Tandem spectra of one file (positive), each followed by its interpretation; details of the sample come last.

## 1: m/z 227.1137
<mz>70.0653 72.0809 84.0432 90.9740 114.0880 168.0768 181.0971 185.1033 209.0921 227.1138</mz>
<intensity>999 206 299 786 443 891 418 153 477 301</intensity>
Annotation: C9H15N4O3+; most likely C9H14N4O3 as [M+H]+. No structure assigned. Estimated probability 0.97. tR 6.0 min.
Assigned peaks: 70.0653 C4H8N+; 72.0809 C4H10N+; 84.0432 C4H6NO+; 168.0768 C7H10N3O2+ loss of C2H5NO; 185.1033 C7H13N4O2+ loss of C2H2O; 227.1138 C9H15N4O3+ (precursor)

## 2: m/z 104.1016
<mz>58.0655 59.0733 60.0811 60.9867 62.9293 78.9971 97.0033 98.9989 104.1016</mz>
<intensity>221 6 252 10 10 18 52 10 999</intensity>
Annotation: Unassigned. tR 6.0 min.

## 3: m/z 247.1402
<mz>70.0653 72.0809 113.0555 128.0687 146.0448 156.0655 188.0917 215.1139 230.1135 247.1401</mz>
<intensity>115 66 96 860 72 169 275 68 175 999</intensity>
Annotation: C9H19N4O4+; most likely C9H18N4O4 as [M+H]+. No structure assigned. Estimated probability 0.98. tR 6.4 min.
Assigned peaks: 70.0653 C4H8N+; 72.0809 C4H10N+; 146.0448 C5H8NO4+; 156.0655 C7H10NO3+ loss of C2H9N3O; 188.0917 C8H14NO4+ loss of CH5N3; 215.1139 C8H15N4O3+ loss of CH4O; 230.1135 C9H16N3O4+ loss of NH3; 247.1401 C9H19N4O4+ (precursor)

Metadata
Sample origin: Caenorhabditis elegans
Acquired on: Q Exactive HF
Material: spent medium (exo-metabolome)
Method: positive ion mode
Genotype: cest-33 mutant
Title: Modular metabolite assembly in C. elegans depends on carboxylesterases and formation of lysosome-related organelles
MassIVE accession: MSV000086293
